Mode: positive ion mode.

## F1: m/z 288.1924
Ion at 70.0655, int. 4; Ion at 72.0812, int. 10 [C4H10N+]; Ion at 75.0556, int. 14 [C2H7N2O+]; Ion at 86.0966, int. 39 [C5H12N+]; Ion at 118.0867, int. 7 [C5H12NO2+]; Ion at 120.0813, int. 4;
Ion at 143.1185, int. 100 [C7H15N2O+]; Ion at 144.1217, int. 8; Ion at 171.1132, int. 17 [C8H15N2O2+]
ID: Ion C13H26N3O4+, likely [M+H]+ of C13H25N3O4; structure open. (p = 0.98). tR 1.6 min.
Candidates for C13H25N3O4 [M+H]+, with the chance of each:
  Gly-Ile-Val, CCC(C)C(NC(=O)CN)C(=O)NC(C(=O)O)C(C)C (23%)
  Gly-Leu-Val, CC(C)CC(NC(=O)CN)C(=O)NC(C(=O)O)C(C)C (7%)
  none of these (70%)

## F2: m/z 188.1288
Ion at 95.0857, int. 8 [C7H11+]; Ion at 96.0445, int. 5 [C5H6NO+]; Ion at 110.0604, int. 8 [C6H8NO+]; Ion at 110.0968, int. 42 [C7H12N+]; Ion at 138.0919, int. 100 [C8H12NO+]; Ion at 139.0952, int. 10;
Ion at 140.1076, int. 12 [C8H14NO+]; Ion at 156.1022, int. 40 [C8H14NO2+]; Ion at 170.1179, int. 50 [C9H16NO2+]; Ion at 171.1212, int. 5
ID: Ion C9H18NO3+, likely [M+H]+ of C9H17NO3; structure open. (p = 0.99). tR 1.9 min.

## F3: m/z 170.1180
Ion at 72.0447, int. 57 [C3H6NO+]; Ion at 89.0711, int. 95; Ion at 95.0857, int. 50 [C7H11+]; Ion at 110.0604, int. 48 [C6H8NO+]; Ion at 128.9512, int. 43; Ion at 138.0919, int. 100 [C8H12NO+];
Ion at 140.1076, int. 44 [C8H14NO+]; Ion at 146.9617, int. 37; Ion at 148.9773, int. 82; Ion at 170.1179, int. 69 [C9H16NO2+ precursor]
ID: Composition C9H16NO2+; not identified further. Another ion of the same compound would help confirm this. (p = 0.97). tR 1.9 min.

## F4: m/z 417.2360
Ion at 72.0811, int. 62 [C4H10N+]; Ion at 86.0966, int. 100 [C5H12N+]; Ion at 118.0325, int. 9; Ion at 126.0224, int. 16; Ion at 141.0665, int. 8 [C6H9N2O2+]; Ion at 146.0275, int. 11;
Ion at 148.0397, int. 10 [C8H6NO2+]; Ion at 159.0766, int. 9 [C6H11N2O3+]; Ion at 187.0720, int. 16 [C7H11N2O4+]; Ion at 231.1706, int. 16 [C11H23N2O3+]
ID: Ion C18H33N4O7+, likely [M+H]+ of C18H32N4O7; structure open. (p = 0.96). tR 1.9 min.

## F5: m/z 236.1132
Ion at 57.0340, int. 10 [C3H5O+]; Ion at 72.0811, int. 6 [C4H10N+]; Ion at 86.0966, int. 13 [C5H12N+]; Ion at 117.0550, int. 7 [C5H9O3+]; Ion at 120.0812, int. 8 [C8H10N+]; Ion at 159.0654, int. 100 [C7H11O4+];
Ion at 172.9780, int. 8; Ion at 174.0190, int. 10; Ion at 218.1543, int. 6; Ion at 221.0508, int. 9
ID: Composition C9H18NO6+; not identified further. (p = 0.99). tR 2.1 min.
Candidates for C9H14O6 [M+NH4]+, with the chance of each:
  triacetin, CC(=O)OCC(COC(C)=O)OC(C)=O (30%)
  none of these (70%)

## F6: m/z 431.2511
Ion at 70.0655, int. 35 [C4H8N+]; Ion at 72.0811, int. 20 [C4H10N+]; Ion at 86.0966, int. 100 [C5H12N+]; Ion at 120.0812, int. 9 [C8H10N+]; Ion at 132.1024, int. 9 [C6H14NO2+]; Ion at 143.1184, int. 11 [C7H15N2O+];
Ion at 171.1131, int. 9 [C8H15N2O2+]; Ion at 229.1187, int. 8 [C10H17N2O4+]; Ion at 243.1343, int. 9 [C11H19N2O4+]; Ion at 247.1115, int. 19
ID: Ion C19H35N4O7+, likely [M+H]+ of C19H34N4O7; structure open. (p = 0.92). tR 2.1 min.

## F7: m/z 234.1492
Ion at 59.0497, int. 8 [C3H7O+]; Ion at 86.0966, int. 6 [C5H12N+]; Ion at 148.0762, int. 21 [C9H10NO+]; Ion at 153.0913, int. 15 [C9H13O2+]; Ion at 159.0654, int. 23; Ion at 176.1076, int. 21 [C11H14NO+];
Ion at 181.0867, int. 6; Ion at 192.1390, int. 24 [C12H18NO+]; Ion at 216.1387, int. 35 [C14H18NO+]; Ion at 234.1492, int. 100 [C14H20NO2+ precursor]
ID: Composition C14H20NO2+; not identified further. (p = 0.97). tR 2.2 min.

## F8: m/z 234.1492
Ion at 59.0497, int. 7 [C3H7O+]; Ion at 148.0762, int. 21 [C9H10NO+]; Ion at 159.0655, int. 15; Ion at 176.1075, int. 19 [C11H14NO+]; Ion at 188.1082, int. 6 [C12H14NO+]; Ion at 192.1389, int. 25 [C12H18NO+];
Ion at 216.1387, int. 38 [C14H18NO+]; Ion at 217.1423, int. 6; Ion at 218.1543, int. 11; Ion at 234.1492, int. 100 [C14H20NO2+ precursor]
ID: Composition C14H20NO2+; not identified further. (p = 0.97). tR 2.3 min.

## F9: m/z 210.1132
Ion at 95.0857, int. 5 [C7H11+]; Ion at 96.0810, int. 5 [C6H10N+]; Ion at 123.0809, int. 7 [C8H11O+]; Ion at 124.0762, int. 100 [C7H10NO+]; Ion at 125.0796, int. 9; Ion at 164.1074, int. 23 [C10H14NO+];
Ion at 165.0914, int. 6 [C10H13O2+]; Ion at 192.1026, int. 14 [C11H14NO2+]; Ion at 194.1184, int. 14; Ion at 210.1132, int. 32 [C11H16NO3+ precursor]
ID: Composition C11H16NO3+; not identified further. (p = 0.99). tR 2.4 min.

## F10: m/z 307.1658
Ion at 124.0762, int. 4; Ion at 126.0918, int. 5 [C7H12NO+]; Ion at 136.0763, int. 12 [C8H10NO+]; Ion at 138.0919, int. 32 [C8H12NO+]; Ion at 152.0710, int. 17 [C8H10NO2+]; Ion at 164.0708, int. 100 [C9H10NO2+];
Ion at 165.0743, int. 11; Ion at 170.0815, int. 6 [C8H12NO3+]; Ion at 182.0819, int. 26 [C9H12NO3+]
ID: Composition C16H23N2O4+; not identified further. (p = 0.99). tR 2.5 min.

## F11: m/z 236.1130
Ion at 86.0966, int. 11; Ion at 112.0397, int. 19; Ion at 124.0762, int. 68; Ion at 126.0918, int. 14; Ion at 149.0793, int. 10; Ion at 159.0655, int. 100 [C7H11O4+];
Ion at 160.0687, int. 10; Ion at 177.1110, int. 12; Ion at 193.1427, int. 11; Ion at 217.1422, int. 13
ID: Composition C9H18NO6+; not identified further. (p = 1.00). tR 2.5 min.

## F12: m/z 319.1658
Ion at 124.0762, int. 46 [C7H10NO+]; Ion at 136.0763, int. 36 [C8H10NO+]; Ion at 152.0709, int. 65 [C8H10NO2+]; Ion at 166.0866, int. 45 [C9H12NO2+]; Ion at 194.0820, int. 97 [C10H12NO3+]; Ion at 195.0907, int. 33;
Ion at 196.0978, int. 100 [C10H14NO3+]; Ion at 257.1651, int. 37 [C16H21N2O+]; Ion at 301.1550, int. 86 [C17H21N2O3+]; Ion at 319.1656, int. 75 [C17H23N2O4+ precursor]
ID: Composition C17H23N2O4+; not identified further. (p = 0.97). tR 2.5 min.

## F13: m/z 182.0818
Ion at 72.9375, int. 6; Ion at 113.9641, int. 14; Ion at 131.9748, int. 6; Ion at 136.0763, int. 89 [C8H10NO+]; Ion at 137.0796, int. 7; Ion at 141.9591, int. 4;
Ion at 159.9695, int. 3; Ion at 164.0708, int. 100 [C9H10NO2+]; Ion at 165.0742, int. 10
ID: Ion C9H12NO3+, likely [M+H]+ of C9H11NO3; structure open. (p = 0.90). tR 2.5 min.

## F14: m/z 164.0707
Ion at 120.0812, int. 14 [C8H10N+]; Ion at 136.0764, int. 100 [C8H10NO+]; Ion at 137.0796, int. 10; Ion at 164.0708, int. 26 [C9H10NO2+ precursor]
ID: Composition C9H10NO2+; not identified further. (p = 0.95). tR 2.6 min.

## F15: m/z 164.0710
Ion at 100.0245, int. 4; Ion at 120.0813, int. 18 [C8H10N+]; Ion at 136.0764, int. 100 [C8H10NO+]; Ion at 137.0797, int. 9; Ion at 164.0709, int. 29 [C9H10NO2+ precursor]
ID: Composition C9H10NO2+; not identified further. (p = 1.00). tR 2.7 min.

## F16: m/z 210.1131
Ion at 55.0548, int. 6 [C4H7+]; Ion at 83.0857, int. 13 [C6H11+]; Ion at 124.0762, int. 8 [C7H10NO+]; Ion at 126.0918, int. 19 [C7H12NO+]; Ion at 136.0763, int. 12 [C8H10NO+]; Ion at 138.1284, int. 3 [C9H16N+];
Ion at 164.1074, int. 4 [C10H14NO+]; Ion at 194.1185, int. 8; Ion at 195.0902, int. 3 [C10H13NO3+•]; Ion at 210.1131, int. 100 [C11H16NO3+ precursor]
ID: Composition C11H16NO3+; not identified further. (p = 0.92). tR 2.9 min.

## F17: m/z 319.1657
Ion at 124.0761, int. 6 [C7H10NO+]; Ion at 148.0761, int. 95 [C9H10NO+]; Ion at 149.0793, int. 9; Ion at 166.0865, int. 100 [C9H12NO2+]; Ion at 167.0898, int. 10; Ion at 194.0820, int. 52 [C10H12NO3+];
Ion at 195.0853, int. 6; Ion at 273.1600, int. 24 [C16H21N2O2+]; Ion at 274.1635, int. 5; Ion at 301.1549, int. 12 [C17H21N2O3+]
ID: Composition C17H23N2O4+; not identified further. (p = 1.00). tR 2.9 min.

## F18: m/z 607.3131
Ion at 70.0655, int. 10 [C4H8N+]; Ion at 72.0811, int. 4 [C4H10N+]; Ion at 86.0966, int. 18 [C5H12N+]; Ion at 120.0812, int. 5 [C8H10N+]; Ion at 164.0709, int. 4 [C9H10NO2+]; Ion at 247.1115, int. 6 [C18H15O+];
Ion at 343.1657, int. 100 [C19H23N2O4+]; Ion at 344.1717, int. 35; Ion at 464.2183, int. 5 [C26H30N3O5+]; Ion at 607.3140, int. 7 [C33H43N4O7+ precursor]
ID: Ion C33H43N4O7+, likely [M+H]+ of C33H42N4O7; structure open. Class: Tetrapyrroles and derivatives. (p = 0.96). tR 2.9 min.

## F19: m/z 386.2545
Ion at 86.0967, int. 18; Ion at 145.1015, int. 14 [C11H13+]; Ion at 147.0809, int. 15 [C10H11O+]; Ion at 165.0915, int. 19 [C10H13O2+]; Ion at 251.1798, int. 17 [C19H23+]; Ion at 269.1904, int. 30 [C19H25O+];
Ion at 287.2009, int. 27 [C19H27O2+]; Ion at 315.1958, int. 34 [C20H27O3+]; Ion at 333.2064, int. 100 [C20H29O4+]; Ion at 334.2099, int. 27
ID: Ion C20H36NO6+, likely [M+NH4]+ of C20H32O6; structure open. (p = 0.97). tR 3.0 min.

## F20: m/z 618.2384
Ion at 70.0656, int. 13 [C4H8N+]; Ion at 86.0966, int. 11 [C5H12N+]; Ion at 148.0045, int. 100 [C2H7NNaO3S+]; Ion at 395.2565, int. 26; Ion at 396.2596, int. 7; Ion at 484.2497, int. 15;
Ion at 485.2533, int. 6; Ion at 502.2610, int. 15 [C25H42O8S+•]; Ion at 520.2726, int. 20 [C26H43NNaO6S+]; Ion at 521.2761, int. 8
ID: Ion C26H45NNaO10S2+, likely [M+Na]+ of C26H45NO10S2; structure open. Class: Steroids and steroid derivatives. (p = 0.98). tR 3.2 min.

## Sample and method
Sample origin: Mus musculus
Mass spectrometer: Q Exactive
Preparation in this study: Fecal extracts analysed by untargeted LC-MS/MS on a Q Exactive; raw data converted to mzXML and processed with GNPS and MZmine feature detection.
Material: feces
Project: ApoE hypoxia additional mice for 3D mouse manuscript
